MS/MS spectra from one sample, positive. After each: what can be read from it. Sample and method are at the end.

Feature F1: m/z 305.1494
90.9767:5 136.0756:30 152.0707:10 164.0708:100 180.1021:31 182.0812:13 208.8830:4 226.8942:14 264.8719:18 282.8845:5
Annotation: Ion formula C16H21N2O4+; adduct and structure open. Class: Pyridines and derivatives. (p = 1.00). tR 3.0 min.
Annotated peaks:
- 136.0756: C8H10NO+ (loss of C8H11NO3)
- 152.0707: C8H10NO2+ (loss of C8H11NO2)
- 164.0708: C9H10NO2+ (loss of C7H11NO2)
- 180.1021: C10H14NO2+ (loss of C6H7NO2)
- 182.0812: C9H12NO3+ (loss of C7H9NO)

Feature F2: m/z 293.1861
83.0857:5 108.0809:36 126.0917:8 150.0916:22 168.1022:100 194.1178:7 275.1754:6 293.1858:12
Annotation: Ion formula C16H25N2O3+; adduct and structure open. (p = 0.98). tR 3.2 min.
Annotated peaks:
- 83.0857: C6H11+
- 108.0809: C7H10N+ (loss of C9H15NO3)
- 126.0917: C7H12NO+ (loss of C9H13NO2)
- 150.0916: C9H12NO+ (loss of C7H13NO2)
- 168.1022: C9H14NO2+ (loss of C7H11NO)
- 194.1178: C11H16NO2+ (loss of C5H9NO)
- 275.1754: C16H23N2O2+ (loss of H2O)
- 293.1858: C16H25N2O3+ (precursor)

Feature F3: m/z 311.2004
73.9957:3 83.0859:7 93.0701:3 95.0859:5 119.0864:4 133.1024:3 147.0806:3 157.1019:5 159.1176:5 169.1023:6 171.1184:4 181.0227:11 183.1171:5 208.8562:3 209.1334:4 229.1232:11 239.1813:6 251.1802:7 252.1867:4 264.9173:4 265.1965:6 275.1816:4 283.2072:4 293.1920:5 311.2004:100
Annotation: Ion formula C21H27O2+; adduct and structure open. (p = 0.93). tR 3.0 min.
Annotated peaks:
- 83.0859: C6H11+
- 93.0701: C7H9+
- 95.0859: C7H11+
- 119.0864: C9H11+ (loss of C12H16O2)
- 147.0806: C10H11O+ (loss of C11H16O)
- 157.1019: C12H13+ (loss of C9H14O2)
- 159.1176: C12H15+ (loss of C9H12O2)
- 169.1023: C13H13+ (loss of C8H14O2)
- 183.1171: C14H15+ (loss of C7H12O2)
- 209.1334: C16H17+ (loss of C5H10O2)
- 229.1232: C15H17O2+ (loss of C6H10)
- 251.1802: C19H23+ (loss of C2H4O2)
- 252.1867: C19H24+•
- 265.1965: C20H25+ (loss of CH2O2)
- 283.2072: C20H27O+ (loss of CO)
- 311.2004: C21H27O2+ (precursor)

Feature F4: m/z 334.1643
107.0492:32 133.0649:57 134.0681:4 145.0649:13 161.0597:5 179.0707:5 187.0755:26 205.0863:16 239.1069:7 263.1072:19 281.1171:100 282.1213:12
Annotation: Ion C18H24NO5+, likely [M+NH4]+ of C18H20O5; structure open. (p = 0.98). tR 3.3 min.
Annotated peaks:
- 107.0492: C7H7O+
- 133.0649: C9H9O+
- 145.0649: C10H9O+ (loss of C8H15NO4)
- 161.0597: C10H9O2+ (loss of C8H15NO3)
- 179.0707: C10H11O3+ (loss of C8H13NO2)
- 187.0755: C12H11O2+ (loss of C6H13NO3)
- 205.0863: C12H13O3+ (loss of C6H11NO2)
- 239.1069: C16H15O2+ (loss of C2H9NO3)
- 263.1072: C18H15O2+ (loss of H9NO3)
- 281.1171: C18H17O3+ (loss of 2 H2O + NH3)

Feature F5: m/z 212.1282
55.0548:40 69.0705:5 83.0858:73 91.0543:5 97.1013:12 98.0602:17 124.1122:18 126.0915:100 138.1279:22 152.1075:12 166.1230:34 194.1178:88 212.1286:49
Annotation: Ion formula C11H18NO3+; adduct and structure open. (p = 1.00). tR 3.0 min.
Annotated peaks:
- 55.0548: C4H7+ (loss of C7H11NO3)
- 69.0705: C5H9+ (loss of C6H9NO3)
- 83.0858: C6H11+ (loss of C5H7NO3)
- 91.0543: C7H7+ (loss of C4H11NO3)
- 97.1013: C7H13+ (loss of C4H5NO3)
- 98.0602: C5H8NO+ (loss of C6H10O2)
- 124.1122: C8H14N+ (loss of C3H4O3)
- 126.0915: C7H12NO+ (loss of C4H6O2)
- 138.1279: C9H16N+ (loss of C2H2O3)
- 152.1075: C9H14NO+ (loss of C2H4O2)
- 166.1230: C10H16NO+ (loss of CH2O2)
- 194.1178: C11H16NO2+ (loss of H2O)
- 212.1286: C11H18NO3+ (precursor)

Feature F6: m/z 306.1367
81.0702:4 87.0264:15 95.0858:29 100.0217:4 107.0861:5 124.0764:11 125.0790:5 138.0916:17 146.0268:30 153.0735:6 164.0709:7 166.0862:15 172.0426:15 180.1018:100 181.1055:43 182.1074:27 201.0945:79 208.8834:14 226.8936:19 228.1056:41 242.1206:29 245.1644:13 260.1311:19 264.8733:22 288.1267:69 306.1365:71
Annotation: Ion C13H24NO5S+, likely [M+H]+ of C13H23NO5S; structure open. (p = 0.90). tR 3.2 min.
Annotated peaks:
- 81.0702: C6H9+
- 87.0264: C4H7S+
- 95.0858: C7H11+
- 100.0217: C4H6NS+
- 107.0861: C8H11+ (loss of C5H13NO5S)
- 124.0764: C7H10NO+ (loss of C6H14O4S)
- 138.0916: C8H12NO+ (loss of C5H12O4S)
- 146.0268: C5H8NO2S+ (loss of C8H16O3)
- 153.0735: C9H13S+ (loss of C4H11NO5)
- 164.0709: C9H10NO2+ (loss of C4H14O3S)
- 166.0862: C9H12NO2+ (loss of C4H12O3S)
- 172.0426: C7H10NO2S+ (loss of C6H14O3)
- 180.1018: C10H14NO2+ (loss of C3H10O3S)
- 201.0945: C10H17O2S+ (loss of C3H7NO3)
- 228.1056: C11H18NO2S+ (loss of C2H6O3)
- 242.1206: C12H20NO2S+ (loss of CH2O2 + H2O)
- 260.1311: C12H22NO3S+ (loss of CH2O2)
- 288.1267: C13H22NO4S+ (loss of H2O)
- 306.1365: C13H24NO5S+ (precursor)

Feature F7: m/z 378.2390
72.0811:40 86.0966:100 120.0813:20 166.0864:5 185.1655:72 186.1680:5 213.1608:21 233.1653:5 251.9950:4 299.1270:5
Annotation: Ion C20H32N3O4+, likely [M+H]+ of C20H31N3O4; structure open. Class: Polypeptides. (p = 0.98). tR 3.1 min.
Structure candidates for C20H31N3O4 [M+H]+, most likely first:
- Ile-Val-Phe, CCC(C)C(N)C(=O)NC(C(=O)NC(Cc1ccccc1)C(=O)O)C(C)C 0.44
- Leu-Val-Phe, CC(C)CC(N)C(=O)NC(C(=O)NC(Cc1ccccc1)C(=O)O)C(C)C 0.04
- Val-Ile-Phe, CCC(C)C(NC(=O)C(N)C(C)C)C(=O)NC(Cc1ccccc1)C(=O)O 0.03
- other 0.49
Annotated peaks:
- 72.0811: C4H10N+
- 86.0966: C5H12N+
- 120.0813: C8H10N+
- 166.0864: C9H12NO2+
- 185.1655: C10H21N2O+ (loss of C10H11NO3)
- 213.1608: C11H21N2O2+ (loss of C9H11NO2)
- 233.1653: C14H21N2O+ (loss of C6H11NO3)

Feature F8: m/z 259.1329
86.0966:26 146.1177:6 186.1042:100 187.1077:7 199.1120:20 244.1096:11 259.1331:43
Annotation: Formula only (level 4): ion C16H19O3+; adduct uncertain. tR 3.1 min.
Annotated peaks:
- 186.1042: C13H14O+•
- 199.1120: C14H15O+ (loss of C2H4O2)
- 244.1096: C15H16O3+•
- 259.1331: C16H19O3+ (precursor)

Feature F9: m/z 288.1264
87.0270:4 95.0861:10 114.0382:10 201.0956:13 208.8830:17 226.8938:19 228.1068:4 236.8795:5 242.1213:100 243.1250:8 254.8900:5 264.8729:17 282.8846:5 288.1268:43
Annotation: Ion formula C13H22NO4S+; adduct and structure open. Another ion of the same compound would help confirm this. (p = 0.98). tR 3.2 min.
Annotated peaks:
- 87.0270: C4H7S+
- 95.0861: C7H11+ (loss of C6H11NO4S)
- 114.0382: C5H8NS+ (loss of C8H14O4)
- 201.0956: C10H17O2S+ (loss of C3H5NO2)
- 242.1213: C12H20NO2S+ (loss of CH2O2)
- 288.1268: C13H22NO4S+ (precursor)

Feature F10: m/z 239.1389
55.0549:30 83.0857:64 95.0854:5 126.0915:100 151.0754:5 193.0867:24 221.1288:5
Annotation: Ion formula C12H19N2O3+; adduct and structure open. (p = 0.99). tR 3.2 min.
Annotated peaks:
- 55.0549: C4H7+ (loss of C8H12N2O3)
- 83.0857: C6H11+ (loss of C6H8N2O3)
- 95.0854: C7H11+ (loss of C5H8N2O3)
- 126.0915: C7H12NO+ (loss of C5H7NO2)
- 151.0754: C9H11O2+ (loss of C3H8N2O)
- 193.0867: C11H13O3+ (loss of CH6N2)
- 221.1288: C12H17N2O2+ (loss of H2O)

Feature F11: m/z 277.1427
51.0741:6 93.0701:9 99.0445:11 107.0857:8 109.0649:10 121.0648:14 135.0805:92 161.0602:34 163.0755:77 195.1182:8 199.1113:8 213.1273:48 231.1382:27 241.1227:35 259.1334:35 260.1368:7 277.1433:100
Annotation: Ion formula C16H21O4+; adduct and structure open. (p = 0.99). tR 3.3 min.
Annotated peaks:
- 93.0701: C7H9+ (loss of C9H12O4)
- 99.0445: C5H7O2+ (loss of C11H14O2)
- 107.0857: C8H11+ (loss of C8H10O4)
- 109.0649: C7H9O+ (loss of C9H12O3)
- 121.0648: C8H9O+ (loss of C8H12O3)
- 135.0805: C9H11O+ (loss of C7H10O3)
- 161.0602: C10H9O2+ (loss of C6H12O2)
- 163.0755: C10H11O2+ (loss of C6H10O2)
- 199.1113: C14H15O+ (loss of C2H6O3)
- 213.1273: C15H17O+ (loss of CH2O2 + H2O)
- 231.1382: C15H19O2+ (loss of CH2O2)
- 241.1227: C16H17O2+ (loss of 2 H2O)
- 259.1334: C16H19O3+ (loss of H2O)
- 277.1433: C16H21O4+ (precursor)

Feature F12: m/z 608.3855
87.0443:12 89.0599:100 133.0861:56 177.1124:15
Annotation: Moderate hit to HO-PEG13-OH, OCCOCCOCCOCCOCCOCCOCCOCCOCCOCCOCCOCCOCCO; C26H54O14 as [M+NH4]+. The formula is firmer than the structure. tR 3.1 min.
Annotated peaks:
- 87.0443: C4H7O2+
- 89.0599: C4H9O2+
- 133.0861: C6H13O3+
- 177.1124: C8H17O4+

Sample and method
Sample origin: Rattus norvegicus
Instrument: Q Exactive
Preparation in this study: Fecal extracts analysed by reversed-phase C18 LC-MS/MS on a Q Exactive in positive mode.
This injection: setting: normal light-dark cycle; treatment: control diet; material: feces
Project: ONR Primary - Rat - fecal
Tags: ONR, Stool, metabolomics, sleep, GNPS
